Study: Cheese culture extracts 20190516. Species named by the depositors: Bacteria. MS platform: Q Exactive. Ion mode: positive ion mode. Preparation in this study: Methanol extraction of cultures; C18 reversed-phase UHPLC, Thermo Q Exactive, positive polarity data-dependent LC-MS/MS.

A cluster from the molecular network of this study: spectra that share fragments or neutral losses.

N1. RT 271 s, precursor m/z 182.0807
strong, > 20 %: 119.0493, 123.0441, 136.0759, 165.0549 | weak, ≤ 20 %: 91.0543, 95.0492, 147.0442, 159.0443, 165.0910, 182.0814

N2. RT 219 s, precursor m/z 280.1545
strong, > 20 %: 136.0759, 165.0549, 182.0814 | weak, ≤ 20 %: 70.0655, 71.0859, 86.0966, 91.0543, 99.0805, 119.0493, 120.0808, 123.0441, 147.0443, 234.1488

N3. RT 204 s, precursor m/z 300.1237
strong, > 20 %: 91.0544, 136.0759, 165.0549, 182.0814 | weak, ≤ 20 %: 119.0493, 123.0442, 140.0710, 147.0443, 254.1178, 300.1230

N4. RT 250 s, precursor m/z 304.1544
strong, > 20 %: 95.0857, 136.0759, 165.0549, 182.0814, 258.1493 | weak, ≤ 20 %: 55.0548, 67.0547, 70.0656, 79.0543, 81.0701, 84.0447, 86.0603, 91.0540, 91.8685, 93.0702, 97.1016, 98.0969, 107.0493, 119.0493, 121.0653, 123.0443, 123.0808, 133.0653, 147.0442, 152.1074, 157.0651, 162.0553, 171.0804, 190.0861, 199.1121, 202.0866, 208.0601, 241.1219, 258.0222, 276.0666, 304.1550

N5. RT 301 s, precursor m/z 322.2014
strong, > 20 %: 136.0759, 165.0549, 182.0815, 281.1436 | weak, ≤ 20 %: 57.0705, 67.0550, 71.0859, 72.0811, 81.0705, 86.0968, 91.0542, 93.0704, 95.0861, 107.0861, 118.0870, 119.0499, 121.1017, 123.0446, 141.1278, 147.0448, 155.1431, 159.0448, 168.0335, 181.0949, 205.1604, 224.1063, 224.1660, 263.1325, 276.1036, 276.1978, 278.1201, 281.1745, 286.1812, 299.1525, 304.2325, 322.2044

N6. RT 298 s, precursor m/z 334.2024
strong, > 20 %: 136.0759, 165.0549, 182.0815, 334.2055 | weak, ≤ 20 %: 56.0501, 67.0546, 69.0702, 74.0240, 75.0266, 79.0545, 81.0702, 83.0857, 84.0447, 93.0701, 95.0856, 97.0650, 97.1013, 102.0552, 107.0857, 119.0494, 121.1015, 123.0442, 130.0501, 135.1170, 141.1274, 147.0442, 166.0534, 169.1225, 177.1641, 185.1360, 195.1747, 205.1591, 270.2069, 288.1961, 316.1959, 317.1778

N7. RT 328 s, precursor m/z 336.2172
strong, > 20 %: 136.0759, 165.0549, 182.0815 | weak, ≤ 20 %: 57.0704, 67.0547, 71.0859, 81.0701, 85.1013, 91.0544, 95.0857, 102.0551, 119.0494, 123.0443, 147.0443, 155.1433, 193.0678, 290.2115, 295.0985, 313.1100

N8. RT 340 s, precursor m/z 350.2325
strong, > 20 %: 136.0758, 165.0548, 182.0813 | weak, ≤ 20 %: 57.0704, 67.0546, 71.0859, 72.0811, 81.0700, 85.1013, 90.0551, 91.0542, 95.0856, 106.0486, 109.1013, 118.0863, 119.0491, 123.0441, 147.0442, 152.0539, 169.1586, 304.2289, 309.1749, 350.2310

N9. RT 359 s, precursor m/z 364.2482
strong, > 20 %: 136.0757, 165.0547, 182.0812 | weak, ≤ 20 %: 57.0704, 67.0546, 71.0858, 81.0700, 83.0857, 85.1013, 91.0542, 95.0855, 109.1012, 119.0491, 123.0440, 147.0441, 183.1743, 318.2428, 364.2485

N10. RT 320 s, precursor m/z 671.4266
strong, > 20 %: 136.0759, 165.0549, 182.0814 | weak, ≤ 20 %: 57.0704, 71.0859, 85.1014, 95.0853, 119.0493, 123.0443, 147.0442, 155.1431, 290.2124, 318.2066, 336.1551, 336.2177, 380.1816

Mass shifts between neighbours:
N9 vs N8: delta m/z 14.0157, +CH2
N8 vs N7: delta m/z 14.0154, +CH2
N8 vs N2: delta m/z 70.0781, +C5H10
N10 vs N8: delta m/z 321.1940, +C18H27NO4
N8 vs N3: delta m/z 50.1089, +C3H14
N8 vs N5: delta m/z 28.0312, +C2H4
N8 vs N6: delta m/z 16.0301, +CH4
N8 vs N1: delta m/z 168.1518, +C11H20O
N9 vs N4: delta m/z 60.0938, +C4H12

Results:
N8: [M+H]+, C20H31NO4, CCCCCCCCCCC(=O)NC(Cc1ccc(O)cc1)C(=O)O, Tyr-C11:0 [level 2] Chain, branch and double-bond positions are not determined.
N9: Diagnostic: 136.0757 tyrosine immonium. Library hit: N-Dodecanoyl-L-Tyrosine; C21H33NO4; [M+H]+; CCCCCCCCCCCC(=O)NC(Cc1ccc(O)cc1)C(=O)O. The spectrum does not place double bonds or branches.
N7: Putatively C10:0 N-Acyl Tyrosine (C19H29NO4, [M+H]+): CCCCCCCCCC(=O)NC(Cc1ccc(O)cc1)C(=O)O
N2: Main product ions: 182.0814 C9H12NO3+, 136.0759 C8H10NO+. [M+H]+ of C15H21NO4; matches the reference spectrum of OC(=O)C(Cc1ccc(O)cc1)NC(=O)CCCCC.
N10: Main product ions: 182.0814 C9H12NO3+, 136.0759 C8H10NO+. Ion formula C38H59N2O8+; adduct and structure open. (p = 1.00)
N3: C17H18NO4+; most likely C17H17NO4 as [M+H]+. No structure assigned.
N5: Level 3: C18H27NO4 | [M+H]+ | Tyr-C9:0 or isomer | OC(=O)C(Cc1ccc(O)cc1)NC(=O)CCCCCCCC
N6: Main product ions: 182.0815 C9H12NO3+, 136.0759 C8H10NO+. C19H28NO4+; most likely C19H27NO4 as [M+H]+. No structure assigned. (p = 0.94)
N1: The precursor loses H3N (ammonia) to 165.0549, CH2O2 (formic acid (or H2O + CO)) to 136.0759. Marker ions: 136.0759 tyrosine immonium. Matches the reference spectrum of Tyrosine. Formula C9H11NO3, ion [M+H]+, structure NC(Cc1ccc(O)cc1)C(=O)O. Regioisomers cannot be ruled out by MS2.
N4: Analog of FA 12:2 amide of tyrosine; mass difference -56.0626, -C4H8. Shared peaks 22, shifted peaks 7. So [M+H]+ of C17H21NO4. Likely change: C4H8 fewer (shorter chain).
